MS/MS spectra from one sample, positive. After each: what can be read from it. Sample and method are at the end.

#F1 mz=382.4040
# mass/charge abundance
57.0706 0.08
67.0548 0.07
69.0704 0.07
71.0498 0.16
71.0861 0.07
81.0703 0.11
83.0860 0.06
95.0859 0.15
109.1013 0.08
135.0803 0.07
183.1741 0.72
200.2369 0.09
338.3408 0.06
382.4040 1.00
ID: Composition C25H52NO+; not identified further. RT = 4.4 min.
Possible structures for C25H52NO [M]+ (probability): 12% CCCCCCCCCCC[N+](C)(C)CCCC(=O)CCCCCCCC (in silico) | 88% other
Annotated peaks: m/z 382.4040 precursor | m/z 200.2369 C13H30N+ | m/z 183.1741 C12H23O+ | m/z 109.1013 C8H13+ | m/z 95.0859 C7H11+ | m/z 83.0860 C6H11+ | m/z 81.0703 C6H9+ | m/z 71.0861 C5H11+ | m/z 71.0498 C4H7O+ | m/z 69.0704 C5H9+ | m/z 67.0548 C5H7+ | m/z 57.0706 C4H9+

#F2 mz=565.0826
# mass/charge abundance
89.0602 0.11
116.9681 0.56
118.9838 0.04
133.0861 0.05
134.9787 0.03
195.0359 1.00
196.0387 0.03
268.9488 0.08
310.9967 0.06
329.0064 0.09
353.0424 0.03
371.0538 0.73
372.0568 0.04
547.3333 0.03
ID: Unknown. RT = 4.4 min

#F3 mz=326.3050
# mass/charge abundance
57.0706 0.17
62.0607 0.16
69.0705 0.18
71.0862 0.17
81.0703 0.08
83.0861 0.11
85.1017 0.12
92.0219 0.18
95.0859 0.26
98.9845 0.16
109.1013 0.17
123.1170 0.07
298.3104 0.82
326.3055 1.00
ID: Composition C20H40NO2+; not identified further. RT = 4.4 min.
Annotated peaks: m/z 326.3055 precursor | m/z 298.3104 C19H40NO+ (loss of CO) | m/z 123.1170 C9H15+ | m/z 109.1013 C8H13+ | m/z 95.0859 C7H11+ | m/z 85.1017 C6H13+ | m/z 83.0861 C6H11+ | m/z 81.0703 C6H9+ | m/z 71.0862 C5H11+ | m/z 69.0705 C5H9+ | m/z 62.0607 C2H8NO+ | m/z 57.0706 C4H9+

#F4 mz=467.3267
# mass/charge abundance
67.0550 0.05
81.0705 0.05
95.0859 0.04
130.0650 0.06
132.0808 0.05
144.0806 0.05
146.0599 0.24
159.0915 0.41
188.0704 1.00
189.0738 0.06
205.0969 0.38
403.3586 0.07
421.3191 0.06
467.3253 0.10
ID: Ion C29H43N2O3+, likely [M+H]+ of C29H42N2O3; structure open. RT = 4.5 min.
Annotated peaks: m/z 467.3253 precursor | m/z 205.0969 C11H13N2O2+ | m/z 188.0704 C11H10NO2+ | m/z 159.0915 C10H11N2+ | m/z 146.0599 C9H8NO+ | m/z 144.0806 C10H10N+ | m/z 132.0808 C9H10N+ | m/z 130.0650 C9H8N+ | m/z 95.0859 C7H11+ | m/z 81.0705 C6H9+ | m/z 67.0550 C5H7+

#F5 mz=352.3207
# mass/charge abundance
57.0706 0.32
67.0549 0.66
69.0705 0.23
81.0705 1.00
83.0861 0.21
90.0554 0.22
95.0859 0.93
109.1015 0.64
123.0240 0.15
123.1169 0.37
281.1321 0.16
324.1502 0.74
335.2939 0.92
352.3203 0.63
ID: Composition C22H42NO2+; not identified further. RT = 4.5 min.
Annotated peaks: m/z 352.3203 precursor | m/z 123.1169 C9H15+ | m/z 109.1015 C8H13+ | m/z 95.0859 C7H11+ | m/z 90.0554 C3H8NO2+ | m/z 83.0861 C6H11+ | m/z 81.0705 C6H9+ | m/z 69.0705 C5H9+ | m/z 67.0549 C5H7+ | m/z 57.0706 C4H9+

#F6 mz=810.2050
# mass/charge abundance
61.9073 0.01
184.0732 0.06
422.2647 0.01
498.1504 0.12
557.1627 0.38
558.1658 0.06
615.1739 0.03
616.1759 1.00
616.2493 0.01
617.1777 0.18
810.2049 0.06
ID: Unknown. RT = 4.5 min

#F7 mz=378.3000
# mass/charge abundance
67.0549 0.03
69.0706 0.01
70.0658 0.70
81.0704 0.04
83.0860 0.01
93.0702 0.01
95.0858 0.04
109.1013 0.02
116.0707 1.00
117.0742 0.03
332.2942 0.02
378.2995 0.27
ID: Level 3: related to the [M+H-H2O]+ ion of 3-hydroxyhexadecanoyl proline, CCCCCCCCCCCCCC(O)CC(=O)N1CCCC1C(=O)O, with +C2H2 (+26.0157 Da). Ion formula C23H40NO3+. Suggests C2H2 more (two carbons and a double bond). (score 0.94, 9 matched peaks). RT = 4.6 min.
Annotated peaks: m/z 378.2995 precursor | m/z 116.0707 C5H10NO2+ | m/z 109.1013 C8H13+ | m/z 95.0858 C7H11+ | m/z 93.0702 C7H9+ | m/z 83.0860 C6H11+ | m/z 81.0704 C6H9+ | m/z 70.0658 C4H8N+ | m/z 69.0706 C5H9+ | m/z 67.0549 C5H7+

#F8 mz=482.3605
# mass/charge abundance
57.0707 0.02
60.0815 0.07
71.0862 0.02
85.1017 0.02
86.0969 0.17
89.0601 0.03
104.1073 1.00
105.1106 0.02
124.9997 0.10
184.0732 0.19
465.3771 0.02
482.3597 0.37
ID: LPC O-16:0, C24H52NO6P, [M+H]+ (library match). Branching and the place of the chain on the backbone are not determined. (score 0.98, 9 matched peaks). RT = 4.6 min.
Annotated peaks: m/z 482.3597 precursor | m/z 184.0732 C5H15NO4P+ | m/z 124.9997 C2H6O4P+ | m/z 104.1073 C5H14NO+ | m/z 86.0969 C5H12N+ | m/z 85.1017 C6H13+ | m/z 71.0862 C5H11+ | m/z 60.0815 C3H10N+ | m/z 57.0707 C4H9+

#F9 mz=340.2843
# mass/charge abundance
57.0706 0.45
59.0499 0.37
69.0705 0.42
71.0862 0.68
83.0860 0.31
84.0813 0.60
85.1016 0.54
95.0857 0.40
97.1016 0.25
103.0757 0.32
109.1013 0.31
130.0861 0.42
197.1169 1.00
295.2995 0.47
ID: Composition C20H38NO3+; not identified further. RT = 4.6 min.
Annotated peaks: m/z 197.1169 C11H17O3+ | m/z 109.1013 C8H13+ | m/z 103.0757 C5H11O2+ | m/z 97.1016 C7H13+ | m/z 95.0857 C7H11+ | m/z 85.1016 C6H13+ | m/z 83.0860 C6H11+ | m/z 71.0862 C5H11+ | m/z 69.0705 C5H9+ | m/z 59.0499 C3H7O+ | m/z 57.0706 C4H9+

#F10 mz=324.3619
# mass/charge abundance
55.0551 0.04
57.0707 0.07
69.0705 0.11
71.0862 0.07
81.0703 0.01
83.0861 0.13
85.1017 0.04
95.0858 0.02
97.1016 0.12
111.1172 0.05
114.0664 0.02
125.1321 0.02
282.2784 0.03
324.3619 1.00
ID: Composition C22H46N+; not identified further. RT = 4.6 min.
Annotated peaks: m/z 324.3619 precursor | m/z 125.1321 C9H17+ | m/z 111.1172 C8H15+ | m/z 97.1016 C7H13+ | m/z 95.0858 C7H11+ | m/z 85.1017 C6H13+ | m/z 83.0861 C6H11+ | m/z 81.0703 C6H9+ | m/z 71.0862 C5H11+ | m/z 69.0705 C5H9+ | m/z 57.0707 C4H9+ | m/z 55.0551 C4H7+

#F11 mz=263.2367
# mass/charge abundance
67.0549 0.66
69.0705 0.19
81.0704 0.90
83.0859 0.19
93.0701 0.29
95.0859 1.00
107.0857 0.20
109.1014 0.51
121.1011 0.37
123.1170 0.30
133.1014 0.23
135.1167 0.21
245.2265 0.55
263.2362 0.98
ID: Composition C18H31O+; not identified further. Class: Fatty Acyls. RT = 4.6 min.
Annotated peaks: m/z 263.2362 precursor | m/z 245.2265 C18H29+ (loss of H2O) | m/z 135.1167 C10H15+ | m/z 133.1014 C10H13+ | m/z 123.1170 C9H15+ | m/z 121.1011 C9H13+ | m/z 109.1014 C8H13+ | m/z 107.0857 C8H11+ | m/z 95.0859 C7H11+ | m/z 93.0701 C7H9+ | m/z 83.0859 C6H11+ | m/z 81.0704 C6H9+ | m/z 69.0705 C5H9+ | m/z 67.0549 C5H7+

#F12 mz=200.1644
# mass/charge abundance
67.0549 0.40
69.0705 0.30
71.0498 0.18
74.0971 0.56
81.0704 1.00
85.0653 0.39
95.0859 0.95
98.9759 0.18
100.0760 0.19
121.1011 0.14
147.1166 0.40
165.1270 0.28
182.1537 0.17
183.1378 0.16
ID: Composition C11H22NO2+; not identified further. RT = 4.7 min.
Annotated peaks: m/z 183.1378 C11H19O2+ (loss of NH3) | m/z 182.1537 C11H20NO+ (loss of H2O) | m/z 165.1270 C11H17O+ (loss of H2O + NH3) | m/z 147.1166 C11H15+ (loss of 2 H2O + NH3) | m/z 121.1011 C9H13+ (loss of C2H9NO2) | m/z 100.0760 C5H10NO+ | m/z 95.0859 C7H11+ | m/z 85.0653 C5H9O+ | m/z 81.0704 C6H9+ | m/z 74.0971 C4H12N+ | m/z 71.0498 C4H7O+ | m/z 69.0705 C5H9+ | m/z 67.0549 C5H7+

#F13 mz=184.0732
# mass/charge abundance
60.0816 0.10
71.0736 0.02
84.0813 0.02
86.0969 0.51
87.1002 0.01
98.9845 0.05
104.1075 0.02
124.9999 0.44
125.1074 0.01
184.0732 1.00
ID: Composition C5H15NO4P+; not identified further. May be an in-source fragment. RT = 4.7 min.
Annotated peaks: m/z 184.0732 precursor | m/z 124.9999 C2H6O4P+ (loss of C3H9N) | m/z 98.9845 H4O4P+ (loss of C5H11N) | m/z 86.0969 C5H12N+ (loss of H3PO4) | m/z 84.0813 C5H10N+ (loss of H5O4P) | m/z 60.0816 C3H10N+

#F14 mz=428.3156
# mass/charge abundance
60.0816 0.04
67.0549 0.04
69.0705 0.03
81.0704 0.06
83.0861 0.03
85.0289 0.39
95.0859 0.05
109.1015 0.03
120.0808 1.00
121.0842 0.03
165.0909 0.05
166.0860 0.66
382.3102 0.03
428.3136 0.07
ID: Ion C27H42NO3+, likely [M+H]+ of C27H41NO3; structure open. RT = 4.8 min.
Annotated peaks: m/z 428.3136 precursor | m/z 166.0860 C9H12NO2+ | m/z 165.0909 C10H13O2+ | m/z 120.0808 C8H10N+ | m/z 95.0859 C7H11+ | m/z 85.0289 C4H5O2+ | m/z 81.0704 C6H9+ | m/z 67.0549 C5H7+

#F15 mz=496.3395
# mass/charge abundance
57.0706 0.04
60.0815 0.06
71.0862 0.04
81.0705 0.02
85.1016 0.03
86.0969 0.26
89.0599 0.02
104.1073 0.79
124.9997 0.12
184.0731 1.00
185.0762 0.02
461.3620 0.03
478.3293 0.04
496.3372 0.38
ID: [M+H]+ of LPC 16:0, C24H50NO7P (rule-based lipid annotation). Branching and the place of the chain on the backbone are not determined. RT = 4.8 min.
Annotated peaks: m/z 496.3372 precursor | m/z 478.3293 C24H49NO6P+ (loss of H2O) | m/z 184.0731 C5H15NO4P+ | m/z 124.9997 C2H6O4P+ | m/z 104.1073 C5H14NO+ | m/z 86.0969 C5H12N+ | m/z 71.0862 C5H11+ | m/z 60.0815 C3H10N+

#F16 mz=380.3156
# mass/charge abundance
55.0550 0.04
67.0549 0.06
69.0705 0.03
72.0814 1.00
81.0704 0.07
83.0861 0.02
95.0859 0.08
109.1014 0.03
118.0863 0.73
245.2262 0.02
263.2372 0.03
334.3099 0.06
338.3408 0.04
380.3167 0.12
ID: Ion C23H42NO3+, likely [M+H]+ of C23H41NO3; structure open. RT = 4.8 min.
Annotated peaks: m/z 380.3167 precursor | m/z 118.0863 C5H12NO2+ | m/z 95.0859 C7H11+ | m/z 81.0704 C6H9+ | m/z 72.0814 C4H10N+ | m/z 67.0549 C5H7+

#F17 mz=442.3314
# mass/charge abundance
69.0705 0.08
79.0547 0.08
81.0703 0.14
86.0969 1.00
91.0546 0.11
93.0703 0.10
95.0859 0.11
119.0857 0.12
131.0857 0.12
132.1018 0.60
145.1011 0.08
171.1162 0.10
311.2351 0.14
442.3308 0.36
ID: Ion C28H44NO3+, likely [M+H]+ of C28H43NO3; structure open. Class: Carboxylic acids and derivatives. RT = 4.8 min.
Annotated peaks: m/z 442.3308 precursor | m/z 145.1011 C11H13+ | m/z 132.1018 C6H14NO2+ | m/z 131.0857 C10H11+ | m/z 119.0857 C9H11+ | m/z 95.0859 C7H11+ | m/z 93.0703 C7H9+ | m/z 91.0546 C7H7+ | m/z 86.0969 C5H12N+ | m/z 81.0703 C6H9+ | m/z 79.0547 C6H7+ | m/z 69.0705 C5H9+

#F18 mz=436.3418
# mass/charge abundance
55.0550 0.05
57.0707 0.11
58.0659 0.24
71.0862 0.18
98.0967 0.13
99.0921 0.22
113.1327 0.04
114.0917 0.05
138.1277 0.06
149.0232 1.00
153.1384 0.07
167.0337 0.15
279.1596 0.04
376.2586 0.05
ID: Composition C26H46NO4+; not identified further. RT = 4.9 min.
Annotated peaks: m/z 279.1596 C16H23O4+ | m/z 167.0337 C8H7O4+ | m/z 149.0232 C8H5O3+ | m/z 71.0862 C5H11+ | m/z 57.0707 C4H9+ | m/z 55.0550 C4H7+

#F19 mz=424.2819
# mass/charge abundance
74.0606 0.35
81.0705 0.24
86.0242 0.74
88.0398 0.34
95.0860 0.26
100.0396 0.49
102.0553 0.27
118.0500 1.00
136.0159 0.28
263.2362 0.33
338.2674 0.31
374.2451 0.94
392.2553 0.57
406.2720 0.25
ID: Ion C20H43NO6P+; neutral C20H42NO6P, RDBE 1; structure open. RT = 4.9 min.
Annotated peaks: m/z 406.2720 C20H41NO5P+ (loss of H2O) | m/z 374.2451 C19H37NO4P+ (loss of CH6O2) | m/z 136.0159 C3H7NO3P+ | m/z 118.0500 C4H8NO3+ | m/z 102.0553 C4H8NO2+ | m/z 100.0396 C4H6NO2+ | m/z 95.0860 C7H11+ | m/z 88.0398 C3H6NO2+ | m/z 86.0242 C3H4NO2+ | m/z 81.0705 C6H9+ | m/z 74.0606 C3H8NO+

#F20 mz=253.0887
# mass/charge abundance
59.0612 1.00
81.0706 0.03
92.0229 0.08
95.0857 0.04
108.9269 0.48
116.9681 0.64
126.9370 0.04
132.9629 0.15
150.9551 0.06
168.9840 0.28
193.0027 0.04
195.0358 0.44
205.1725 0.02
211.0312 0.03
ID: No annotation. RT = 4.9 min

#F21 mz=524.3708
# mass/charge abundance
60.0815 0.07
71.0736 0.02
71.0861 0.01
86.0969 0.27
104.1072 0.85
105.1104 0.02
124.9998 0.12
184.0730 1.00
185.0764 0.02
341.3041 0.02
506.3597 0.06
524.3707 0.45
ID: LPC 18:0, C26H54NO7P, [M+H]+; lysophosphatidylcholine by its class-specific fragments. RT = 4.9 min.
Annotated peaks: m/z 524.3707 precursor | m/z 184.0730 C5H15NO4P+ | m/z 124.9998 C2H6O4P+ | m/z 104.1072 C5H14NO+ | m/z 86.0969 C5H12N+ | m/z 60.0815 C3H10N+

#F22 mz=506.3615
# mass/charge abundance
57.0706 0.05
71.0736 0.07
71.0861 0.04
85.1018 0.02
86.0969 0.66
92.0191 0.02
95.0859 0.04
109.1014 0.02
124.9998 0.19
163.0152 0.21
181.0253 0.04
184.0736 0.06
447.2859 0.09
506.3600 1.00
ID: Composition C26H53NO6P+; not identified further. Class: Glycerophospholipids. RT = 4.9 min.
Annotated peaks: m/z 506.3600 precursor | m/z 184.0736 C5H15NO4P+ | m/z 163.0152 C5H8O4P+ | m/z 124.9998 C2H6O4P+ | m/z 95.0859 C7H11+ | m/z 86.0969 C5H12N+ | m/z 71.0861 C5H11+ | m/z 57.0706 C4H9+

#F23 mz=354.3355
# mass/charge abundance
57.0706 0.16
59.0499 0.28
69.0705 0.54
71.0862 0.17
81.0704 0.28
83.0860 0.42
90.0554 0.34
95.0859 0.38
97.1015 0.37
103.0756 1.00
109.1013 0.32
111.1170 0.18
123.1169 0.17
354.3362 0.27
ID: Composition C22H44NO2+; not identified further. RT = 4.9 min.
Annotated peaks: m/z 354.3362 precursor | m/z 123.1169 C9H15+ | m/z 111.1170 C8H15+ | m/z 109.1013 C8H13+ | m/z 103.0756 C5H11O2+ | m/z 97.1015 C7H13+ | m/z 95.0859 C7H11+ | m/z 83.0860 C6H11+ | m/z 81.0704 C6H9+ | m/z 71.0862 C5H11+ | m/z 69.0705 C5H9+ | m/z 59.0499 C3H7O+ | m/z 57.0706 C4H9+

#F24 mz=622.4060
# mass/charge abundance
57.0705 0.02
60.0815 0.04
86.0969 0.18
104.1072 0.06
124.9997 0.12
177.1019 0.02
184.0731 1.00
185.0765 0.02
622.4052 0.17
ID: Ion C31H61NO9P+, likely [M]+ of C31H61NO9P; structure open. RT = 4.9 min.
Annotated peaks: m/z 622.4052 precursor | m/z 184.0731 C5H15NO4P+ | m/z 124.9997 C2H6O4P+ | m/z 104.1072 C5H14NO+ | m/z 86.0969 C5H12N+

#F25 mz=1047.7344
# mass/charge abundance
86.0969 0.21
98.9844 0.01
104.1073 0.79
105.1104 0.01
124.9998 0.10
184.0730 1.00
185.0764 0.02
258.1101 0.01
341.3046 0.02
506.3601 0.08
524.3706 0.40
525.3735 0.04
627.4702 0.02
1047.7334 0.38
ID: Composition C52H109N2O14P2+; not identified further. RT = 5.0 min.
Annotated peaks: m/z 1047.7334 precursor | m/z 506.3601 C26H53NO6P+ | m/z 184.0730 C5H15NO4P+ | m/z 124.9998 C2H6O4P+ | m/z 104.1073 C5H14NO+ | m/z 86.0969 C5H12N+

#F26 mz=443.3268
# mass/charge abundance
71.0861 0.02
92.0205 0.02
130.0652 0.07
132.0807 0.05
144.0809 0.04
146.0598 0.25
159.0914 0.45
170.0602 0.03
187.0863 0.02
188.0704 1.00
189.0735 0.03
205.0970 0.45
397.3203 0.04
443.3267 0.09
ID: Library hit: C16:0 N-Acyl Tryptophan; C27H42N2O3; [M+H]+; CCCCCCCCCCCCCCCC(=O)NC(Cc1c[nH]c2ccccc12)C(=O)O. Branching and double-bond position are not determined by this spectrum. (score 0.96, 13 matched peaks). RT = 5.0 min.
Annotated peaks: m/z 443.3267 precursor | m/z 205.0970 C11H13N2O2+ | m/z 188.0704 C11H10NO2+ | m/z 187.0863 C11H11N2O+ | m/z 170.0602 C11H8NO+ | m/z 159.0914 C10H11N2+ | m/z 146.0598 C9H8NO+ | m/z 144.0809 C10H10N+ | m/z 132.0807 C9H10N+ | m/z 130.0652 C9H8N+

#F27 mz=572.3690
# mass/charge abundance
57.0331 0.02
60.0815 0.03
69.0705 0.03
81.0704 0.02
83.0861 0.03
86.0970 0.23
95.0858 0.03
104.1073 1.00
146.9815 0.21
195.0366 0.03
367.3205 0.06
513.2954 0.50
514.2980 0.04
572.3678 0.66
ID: Ion C28H56NNaO7P+, likely [M+Na]+ of C28H56NO7P; structure open. Class: Glycerophospholipids. RT = 5.1 min.
Annotated peaks: m/z 572.3678 precursor | m/z 513.2954 C25H47NaO7P+ (loss of C3H9N) | m/z 367.3205 C23H43O3+ | m/z 146.9815 C2H5NaO4P+ | m/z 104.1073 C5H14NO+ | m/z 86.0970 C5H12N+

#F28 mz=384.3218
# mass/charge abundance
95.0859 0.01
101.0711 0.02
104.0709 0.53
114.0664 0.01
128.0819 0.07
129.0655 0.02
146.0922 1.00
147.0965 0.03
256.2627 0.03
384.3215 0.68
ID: Ion C21H42N3O3+, likely [M+H]+ of C21H41N3O3; structure open. Class: Carboxylic acids and derivatives. RT = 5.1 min.
Possible structures for C21H41N3O3 [M+H]+ (probability): 15% CCCCCCCCCCCCCCCC(=O)NC(=N)N(C)CC(=O)OC (in silico) | 85% other
Annotated peaks: m/z 384.3215 precursor | m/z 146.0922 C5H12N3O2+ | m/z 128.0819 C5H10N3O+ | m/z 104.0709 C4H10NO2+

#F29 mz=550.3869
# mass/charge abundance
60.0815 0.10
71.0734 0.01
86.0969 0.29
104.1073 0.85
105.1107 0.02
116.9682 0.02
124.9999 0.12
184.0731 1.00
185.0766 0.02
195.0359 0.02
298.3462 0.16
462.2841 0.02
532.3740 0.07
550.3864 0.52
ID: lysophosphatidylcholine; LPC 20:1; C28H56NO7P; [M+H]+. The chain is known only by its carbons and double bonds. RT = 5.2 min.
Annotated peaks: m/z 550.3864 precursor | m/z 184.0731 C5H15NO4P+ | m/z 124.9999 C2H6O4P+ | m/z 104.1073 C5H14NO+ | m/z 86.0969 C5H12N+ | m/z 60.0815 C3H10N+

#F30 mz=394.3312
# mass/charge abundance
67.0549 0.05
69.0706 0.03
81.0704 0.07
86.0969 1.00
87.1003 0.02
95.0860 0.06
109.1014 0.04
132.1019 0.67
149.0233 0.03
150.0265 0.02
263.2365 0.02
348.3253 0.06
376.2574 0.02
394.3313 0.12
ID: FA 18:2 amide of leucine, C24H43NO3, [M+H]+ (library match). RT = 5.2 min.
Annotated peaks: m/z 394.3313 precursor | m/z 132.1019 C6H14NO2+ | m/z 109.1014 C8H13+ | m/z 95.0860 C7H11+ | m/z 86.0969 C5H12N+ | m/z 81.0704 C6H9+ | m/z 69.0706 C5H9+ | m/z 67.0549 C5H7+

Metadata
Sample origin: Homo sapiens
Instrument: Q-Exactive MS
Study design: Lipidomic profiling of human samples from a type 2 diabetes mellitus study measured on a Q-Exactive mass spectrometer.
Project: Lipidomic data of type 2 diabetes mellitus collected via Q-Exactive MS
Keywords: metabolomics
